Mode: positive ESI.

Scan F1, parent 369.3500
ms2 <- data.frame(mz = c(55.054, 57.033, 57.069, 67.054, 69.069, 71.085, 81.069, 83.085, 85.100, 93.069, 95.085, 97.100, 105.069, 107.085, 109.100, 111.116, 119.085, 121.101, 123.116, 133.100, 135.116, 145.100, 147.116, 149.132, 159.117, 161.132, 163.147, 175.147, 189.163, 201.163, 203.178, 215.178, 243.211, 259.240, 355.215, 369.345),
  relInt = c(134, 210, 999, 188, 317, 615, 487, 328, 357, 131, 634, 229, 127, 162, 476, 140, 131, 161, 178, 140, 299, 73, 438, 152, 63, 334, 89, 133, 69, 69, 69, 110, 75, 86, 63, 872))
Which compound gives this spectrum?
No annotation. Retention time: 14.7 min.

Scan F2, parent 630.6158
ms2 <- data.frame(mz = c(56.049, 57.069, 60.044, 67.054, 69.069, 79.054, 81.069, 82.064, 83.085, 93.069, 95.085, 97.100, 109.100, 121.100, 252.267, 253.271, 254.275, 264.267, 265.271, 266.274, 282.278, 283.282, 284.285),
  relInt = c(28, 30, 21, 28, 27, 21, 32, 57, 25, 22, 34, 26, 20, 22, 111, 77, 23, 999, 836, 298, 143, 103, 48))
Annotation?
Level 3: Cer 18:1;O2/24:1 | C42H81NO3 | [M+H-H2O]+. Retention time: 14.7 min.
Peak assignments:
  82.064 = C5H8N+
  252.267 = C17H34N+
  264.267 = C18H34N+
  282.278 = C18H36NO+

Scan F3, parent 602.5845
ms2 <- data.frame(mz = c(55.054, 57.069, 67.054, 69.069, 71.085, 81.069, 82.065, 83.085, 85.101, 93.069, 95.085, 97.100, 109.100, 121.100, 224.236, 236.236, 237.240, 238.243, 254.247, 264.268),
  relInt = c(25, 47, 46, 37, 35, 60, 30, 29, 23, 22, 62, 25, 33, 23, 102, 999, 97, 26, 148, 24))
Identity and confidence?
C40H76NO2+; most likely C40H77NO3 as [M+H-H2O]+. No structure assigned. Class: Sphingolipids. Estimated probability 0.96. Retention time: 14.7 min.
Peak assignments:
  57.069 = C4H9+
  67.054 = C5H7+
  81.069 = C6H9+
  95.085 = C7H11+
  224.236 = C15H30N+
  236.236 = C16H30N+
  254.247 = C16H32NO+

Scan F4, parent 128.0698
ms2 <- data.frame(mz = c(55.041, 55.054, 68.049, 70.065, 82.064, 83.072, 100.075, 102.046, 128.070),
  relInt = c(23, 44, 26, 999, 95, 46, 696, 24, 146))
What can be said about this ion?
Ion formula C6H10NO2+; adduct and structure open. Estimated probability 0.99. Retention time: 14.7 min.
Peak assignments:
  55.054 = C4H7+ loss of C2H3NO2
  70.065 = C4H8N+ loss of C2H2O2
  82.064 = C5H8N+ loss of CH2O2
  100.075 = C5H10NO+ loss of CO
  128.070 = C6H10NO2+ precursor
Structure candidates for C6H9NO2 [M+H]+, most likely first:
  5,6,7,7a-tetrahydro-3H-pyrrolo[1,2-c][1,3]oxazol-1-one, O=C1OCN2CCCC12, p=0.21
  other, p=0.79

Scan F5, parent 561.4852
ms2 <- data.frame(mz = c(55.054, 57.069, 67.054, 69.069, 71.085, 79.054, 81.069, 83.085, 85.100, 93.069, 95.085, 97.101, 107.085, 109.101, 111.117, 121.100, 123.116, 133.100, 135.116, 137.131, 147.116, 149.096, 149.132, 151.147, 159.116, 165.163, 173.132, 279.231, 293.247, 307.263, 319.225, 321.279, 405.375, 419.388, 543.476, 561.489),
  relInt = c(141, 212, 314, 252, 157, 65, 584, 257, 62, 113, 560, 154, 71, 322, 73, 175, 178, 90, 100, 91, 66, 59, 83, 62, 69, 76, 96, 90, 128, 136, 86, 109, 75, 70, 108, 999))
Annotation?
No confident match or formula. Retention time: 14.7 min.

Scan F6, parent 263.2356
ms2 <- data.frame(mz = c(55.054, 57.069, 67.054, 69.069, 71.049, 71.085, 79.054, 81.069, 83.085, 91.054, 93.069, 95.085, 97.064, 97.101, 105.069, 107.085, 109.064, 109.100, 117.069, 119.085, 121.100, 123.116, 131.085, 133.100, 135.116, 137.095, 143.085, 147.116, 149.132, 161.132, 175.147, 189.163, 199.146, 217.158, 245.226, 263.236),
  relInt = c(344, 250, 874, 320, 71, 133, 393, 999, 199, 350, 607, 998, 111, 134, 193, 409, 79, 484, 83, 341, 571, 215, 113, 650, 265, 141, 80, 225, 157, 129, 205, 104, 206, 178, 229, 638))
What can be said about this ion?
Ion formula C18H31O+; adduct and structure open. Estimated probability 1.00. Retention time: 14.8 min.
Peak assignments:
  55.054 = C4H7+
  57.069 = C4H9+
  67.054 = C5H7+
  69.069 = C5H9+
  71.049 = C4H7O+
  71.085 = C5H11+
  79.054 = C6H7+
  81.069 = C6H9+
  83.085 = C6H11+
  91.054 = C7H7+
  93.069 = C7H9+
  95.085 = C7H11+
  97.064 = C6H9O+
  97.101 = C7H13+
  105.069 = C8H9+
  107.085 = C8H11+
  109.064 = C7H9O+
  109.100 = C8H13+
  117.069 = C9H9+
  119.085 = C9H11+
  121.100 = C9H13+
  123.116 = C9H15+
  131.085 = C10H11+
  133.100 = C10H13+
  135.116 = C10H15+
  137.095 = C9H13O+
  147.116 = C11H15+
  149.132 = C11H17+
  175.147 = C13H19+ loss of C5H12O
  189.163 = C14H21+ loss of C4H10O
  263.236 = C18H31O+ precursor

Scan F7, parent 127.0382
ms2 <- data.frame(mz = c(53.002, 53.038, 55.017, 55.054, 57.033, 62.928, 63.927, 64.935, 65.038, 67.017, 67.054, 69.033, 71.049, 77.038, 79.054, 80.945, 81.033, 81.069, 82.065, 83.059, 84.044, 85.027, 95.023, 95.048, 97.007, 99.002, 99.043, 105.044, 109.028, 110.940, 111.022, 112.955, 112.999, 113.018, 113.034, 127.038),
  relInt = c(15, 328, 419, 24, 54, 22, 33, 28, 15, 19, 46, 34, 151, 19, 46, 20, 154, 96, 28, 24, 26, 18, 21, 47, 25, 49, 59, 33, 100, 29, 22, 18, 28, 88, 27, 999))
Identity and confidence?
Ion formula C6H7O3+; adduct and structure open. Estimated probability 0.99. Retention time: 14.8 min.
Peak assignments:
  53.038 = C4H5+ loss of C2H2O3
  55.017 = C3H3O+ loss of C3H4O2
  55.054 = C4H7+ loss of C2O3
  57.033 = C3H5O+ loss of C3H2O2
  67.017 = C4H3O+ loss of C2H4O2
  69.033 = C4H5O+ loss of C2H2O2
  71.049 = C4H7O+ loss of C2O2
  81.033 = C5H5O+ loss of CH2O2
  85.027 = C4H5O2+ loss of C2H2O
  99.043 = C5H7O2+ loss of CO
  109.028 = C6H5O2+ loss of H2O
  127.038 = C6H7O3+ precursor

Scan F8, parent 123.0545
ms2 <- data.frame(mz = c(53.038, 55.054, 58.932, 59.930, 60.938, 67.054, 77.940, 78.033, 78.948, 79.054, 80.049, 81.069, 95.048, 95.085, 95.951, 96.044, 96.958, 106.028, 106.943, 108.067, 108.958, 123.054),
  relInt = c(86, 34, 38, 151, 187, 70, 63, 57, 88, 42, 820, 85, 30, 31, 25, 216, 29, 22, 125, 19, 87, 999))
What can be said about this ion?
[M+H]+ of C6H6N2O: Nicotinamide, NC(=O)c1cccnc1. Estimated probability 0.96. Retention time: 14.8 min.
Peak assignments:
  53.038 = C4H5+ loss of C2H2N2O
  55.054 = C4H7+ loss of C2N2O
  67.054 = C5H7+ loss of CN2O
  78.033 = C5H4N+ loss of CH3NO
  80.049 = C5H6N+ loss of HNCO
  96.044 = C5H6NO+ loss of HCN
  123.054 = C6H7N2O+ precursor
Structure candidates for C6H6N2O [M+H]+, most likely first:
  Nicotinamide, NC(=O)c1cccnc1, p=0.96
  other, p=0.04

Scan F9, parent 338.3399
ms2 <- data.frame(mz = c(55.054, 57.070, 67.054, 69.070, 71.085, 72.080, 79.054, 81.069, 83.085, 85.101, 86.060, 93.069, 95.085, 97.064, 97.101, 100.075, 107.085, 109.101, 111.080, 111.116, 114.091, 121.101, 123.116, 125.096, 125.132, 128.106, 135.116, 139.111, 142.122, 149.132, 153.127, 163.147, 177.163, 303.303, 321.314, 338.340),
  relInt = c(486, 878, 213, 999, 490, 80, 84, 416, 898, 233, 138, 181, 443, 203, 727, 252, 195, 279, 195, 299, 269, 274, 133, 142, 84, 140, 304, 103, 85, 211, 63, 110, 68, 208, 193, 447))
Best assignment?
Ion formula C22H44NO+; adduct and structure open. Class: Fatty Acyls. Possibly formed in the source. Estimated probability 1.00. Retention time: 14.8 min.
Peak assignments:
  55.054 = C4H7+
  57.070 = C4H9+
  67.054 = C5H7+
  69.070 = C5H9+
  71.085 = C5H11+
  72.080 = C4H10N+
  79.054 = C6H7+
  81.069 = C6H9+
  83.085 = C6H11+
  85.101 = C6H13+
  86.060 = C4H8NO+
  93.069 = C7H9+
  95.085 = C7H11+
  97.064 = C6H9O+
  97.101 = C7H13+
  100.075 = C5H10NO+
  107.085 = C8H11+
  109.101 = C8H13+
  111.080 = C7H11O+
  111.116 = C8H15+
  114.091 = C6H12NO+
  121.101 = C9H13+
  123.116 = C9H15+
  125.096 = C8H13O+
  125.132 = C9H17+
  128.106 = C7H14NO+
  135.116 = C10H15+
  139.111 = C9H15O+
  142.122 = C8H16NO+
  149.132 = C11H17+
  153.127 = C10H17O+
  163.147 = C12H19+
  177.163 = C13H21+
  303.303 = C22H39+ loss of H2O + NH3
  321.314 = C22H41O+ loss of NH3
  338.340 = C22H44NO+ precursor

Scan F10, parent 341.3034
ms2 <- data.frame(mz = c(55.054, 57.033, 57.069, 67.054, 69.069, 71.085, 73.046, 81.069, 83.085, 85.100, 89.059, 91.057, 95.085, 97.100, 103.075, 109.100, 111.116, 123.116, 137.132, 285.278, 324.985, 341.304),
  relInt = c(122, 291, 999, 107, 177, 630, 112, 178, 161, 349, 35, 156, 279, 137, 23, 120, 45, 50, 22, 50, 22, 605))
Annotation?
Ion formula C21H41O3+; adduct and structure open. Estimated probability 1.00. Retention time: 14.8 min.
Peak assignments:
  55.054 = C4H7+
  57.033 = C3H5O+
  57.069 = C4H9+
  67.054 = C5H7+
  69.069 = C5H9+
  71.085 = C5H11+
  81.069 = C6H9+
  83.085 = C6H11+
  85.100 = C6H13+
  95.085 = C7H11+
  97.100 = C7H13+
  109.100 = C8H13+
  111.116 = C8H15+
  123.116 = C9H15+
  341.304 = C21H41O3+ precursor

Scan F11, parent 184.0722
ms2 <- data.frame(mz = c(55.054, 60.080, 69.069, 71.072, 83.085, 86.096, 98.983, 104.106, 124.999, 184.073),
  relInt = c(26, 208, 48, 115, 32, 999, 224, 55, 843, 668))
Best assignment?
Ion formula C5H15NO4P+; adduct and structure open. Estimated probability 1.00. Retention time: 14.8 min.
Peak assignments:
  60.080 = C3H10N+
  69.069 = C5H9+
  86.096 = C5H12N+ loss of H3PO4
  98.983 = H4O4P+ loss of C5H11N
  104.106 = C5H14NO+ loss of HPO3
  124.999 = C2H6O4P+ loss of C3H9N
  184.073 = C5H15NO4P+ precursor

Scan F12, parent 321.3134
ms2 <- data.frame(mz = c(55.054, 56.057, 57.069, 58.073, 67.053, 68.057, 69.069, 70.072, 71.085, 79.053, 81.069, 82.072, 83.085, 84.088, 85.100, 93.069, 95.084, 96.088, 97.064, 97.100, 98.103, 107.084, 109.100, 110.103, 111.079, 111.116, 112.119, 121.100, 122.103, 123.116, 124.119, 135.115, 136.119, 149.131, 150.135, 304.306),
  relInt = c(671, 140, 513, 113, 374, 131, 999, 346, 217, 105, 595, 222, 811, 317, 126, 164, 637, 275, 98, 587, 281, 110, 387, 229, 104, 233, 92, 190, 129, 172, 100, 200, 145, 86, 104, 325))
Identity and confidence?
Ion formula C22H41O+; adduct and structure open. Possibly formed in the source. Estimated probability 1.00. Retention time: 14.8 min.
Peak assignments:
  55.054 = C4H7+
  57.069 = C4H9+
  67.053 = C5H7+
  69.069 = C5H9+
  71.085 = C5H11+
  79.053 = C6H7+
  81.069 = C6H9+
  83.085 = C6H11+
  85.100 = C6H13+
  93.069 = C7H9+
  95.084 = C7H11+
  97.064 = C6H9O+
  97.100 = C7H13+
  107.084 = C8H11+
  109.100 = C8H13+
  111.079 = C7H11O+
  111.116 = C8H15+
  121.100 = C9H13+
  123.116 = C9H15+
  135.115 = C10H15+
  149.131 = C11H17+

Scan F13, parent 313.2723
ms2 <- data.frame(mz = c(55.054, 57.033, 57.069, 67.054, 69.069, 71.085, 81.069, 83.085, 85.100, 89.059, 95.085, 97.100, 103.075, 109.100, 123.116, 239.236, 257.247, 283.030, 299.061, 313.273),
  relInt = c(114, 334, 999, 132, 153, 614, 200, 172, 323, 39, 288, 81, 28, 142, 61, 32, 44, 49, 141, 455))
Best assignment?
[M+H-H2O]+ of MG 16:0, C19H38O4. Estimated probability 0.92. Retention time: 14.8 min.
Peak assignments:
  55.054 = C4H7+
  57.033 = C3H5O+
  57.069 = C4H9+
  67.054 = C5H7+
  69.069 = C5H9+
  71.085 = C5H11+
  81.069 = C6H9+
  83.085 = C6H11+
  85.100 = C6H13+
  95.085 = C7H11+
  97.100 = C7H13+
  109.100 = C8H13+
  123.116 = C9H15+
  313.273 = C19H37O3+ precursor

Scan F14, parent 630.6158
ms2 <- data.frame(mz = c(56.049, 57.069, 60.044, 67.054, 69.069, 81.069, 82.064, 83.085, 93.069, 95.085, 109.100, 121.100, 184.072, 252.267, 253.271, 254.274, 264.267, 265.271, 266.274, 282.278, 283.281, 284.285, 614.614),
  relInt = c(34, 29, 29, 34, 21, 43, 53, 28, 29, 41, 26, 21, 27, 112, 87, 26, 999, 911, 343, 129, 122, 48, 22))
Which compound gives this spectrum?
Head-group and chain ions give ceramide: Cer 18:1;O2/24:1, C42H81NO3, [M+H-H2O]+. Retention time: 14.8 min.
Peak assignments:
  81.069 = C6H9+
  82.064 = C5H8N+
  95.085 = C7H11+
  252.267 = C17H34N+
  264.267 = C18H34N+
  282.278 = C18H36NO+

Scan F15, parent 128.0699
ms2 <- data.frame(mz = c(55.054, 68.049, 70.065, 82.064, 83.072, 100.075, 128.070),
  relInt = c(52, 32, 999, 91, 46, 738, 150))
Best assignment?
Ion formula C6H10NO2+; adduct and structure open. Estimated probability 0.99. Retention time: 14.9 min.
Peak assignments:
  55.054 = C4H7+ loss of C2H3NO2
  70.065 = C4H8N+ loss of C2H2O2
  82.064 = C5H8N+ loss of CH2O2
  100.075 = C5H10NO+ loss of CO
  128.070 = C6H10NO2+ precursor
Structure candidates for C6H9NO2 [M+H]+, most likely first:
  5,6,7,7a-tetrahydro-3H-pyrrolo[1,2-c][1,3]oxazol-1-one, O=C1OCN2CCCC12, p=0.21
  other, p=0.79

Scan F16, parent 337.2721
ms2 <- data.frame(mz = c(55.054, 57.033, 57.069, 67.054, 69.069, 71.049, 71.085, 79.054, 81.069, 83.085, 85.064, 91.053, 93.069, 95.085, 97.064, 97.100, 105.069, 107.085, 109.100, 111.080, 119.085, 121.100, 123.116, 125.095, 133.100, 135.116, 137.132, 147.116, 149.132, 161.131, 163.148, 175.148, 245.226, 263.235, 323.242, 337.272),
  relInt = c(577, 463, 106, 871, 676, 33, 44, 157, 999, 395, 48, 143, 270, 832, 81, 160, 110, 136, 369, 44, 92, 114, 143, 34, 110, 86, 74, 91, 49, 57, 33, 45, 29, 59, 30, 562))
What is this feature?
Ion formula C21H37O3+; adduct and structure open. Estimated probability 1.00. Retention time: 14.9 min.
Peak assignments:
  55.054 = C4H7+
  57.033 = C3H5O+
  57.069 = C4H9+
  67.054 = C5H7+
  69.069 = C5H9+
  71.085 = C5H11+
  79.054 = C6H7+
  81.069 = C6H9+
  83.085 = C6H11+
  85.064 = C5H9O+
  91.053 = C7H7+
  93.069 = C7H9+
  95.085 = C7H11+
  97.064 = C6H9O+
  97.100 = C7H13+
  105.069 = C8H9+
  107.085 = C8H11+
  109.100 = C8H13+
  111.080 = C7H11O+
  119.085 = C9H11+
  121.100 = C9H13+
  123.116 = C9H15+
  133.100 = C10H13+
  135.116 = C10H15+
  137.132 = C10H17+
  147.116 = C11H15+
  149.132 = C11H17+
  161.131 = C12H17+
  263.235 = C18H31O+ loss of C3H6O2
  337.272 = C21H37O3+ precursor

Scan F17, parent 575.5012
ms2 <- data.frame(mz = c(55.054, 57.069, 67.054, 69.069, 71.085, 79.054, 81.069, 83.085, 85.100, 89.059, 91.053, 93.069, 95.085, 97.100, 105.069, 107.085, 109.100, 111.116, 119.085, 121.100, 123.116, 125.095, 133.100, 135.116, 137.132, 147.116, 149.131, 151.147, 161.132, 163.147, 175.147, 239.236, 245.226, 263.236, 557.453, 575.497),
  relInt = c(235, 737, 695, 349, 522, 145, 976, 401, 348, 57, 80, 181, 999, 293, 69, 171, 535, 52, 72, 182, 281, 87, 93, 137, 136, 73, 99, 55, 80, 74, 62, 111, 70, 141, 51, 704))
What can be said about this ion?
Ion formula C37H67O4+; adduct and structure open. Estimated probability 1.00. Retention time: 14.9 min.
Peak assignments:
  55.054 = C4H7+
  57.069 = C4H9+
  67.054 = C5H7+
  69.069 = C5H9+
  71.085 = C5H11+
  79.054 = C6H7+
  81.069 = C6H9+
  83.085 = C6H11+
  85.100 = C6H13+
  91.053 = C7H7+
  93.069 = C7H9+
  95.085 = C7H11+
  97.100 = C7H13+
  105.069 = C8H9+
  107.085 = C8H11+
  109.100 = C8H13+
  111.116 = C8H15+
  119.085 = C9H11+
  121.100 = C9H13+
  123.116 = C9H15+
  125.095 = C8H13O+
  133.100 = C10H13+
  135.116 = C10H15+
  137.132 = C10H17+
  147.116 = C11H15+
  149.131 = C11H17+
  151.147 = C11H19+
  161.132 = C12H17+
  163.147 = C12H19+
  175.147 = C13H19+
  239.236 = C16H31O+
  263.236 = C18H31O+
  575.497 = C37H67O4+ precursor

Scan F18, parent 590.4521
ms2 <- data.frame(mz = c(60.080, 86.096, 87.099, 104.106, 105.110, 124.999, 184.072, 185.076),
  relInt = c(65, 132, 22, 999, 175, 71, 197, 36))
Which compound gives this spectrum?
Ion formula C32H65NO6P+; adduct and structure open. Estimated probability 0.98. Retention time: 14.9 min.
Peak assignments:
  60.080 = C3H10N+
  86.096 = C5H12N+
  104.106 = C5H14NO+
  124.999 = C2H6O4P+
  184.072 = C5H15NO4P+

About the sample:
Organism: Homo sapiens
Mass spectrometer: Orbitrap Fusion Lumos
This injection: method: C18 HSS T3, positive mode; group: suite 1 material A; extract: cold ethanol protein precipitation; material: plasma (NIST RM 8231 suite)
Study: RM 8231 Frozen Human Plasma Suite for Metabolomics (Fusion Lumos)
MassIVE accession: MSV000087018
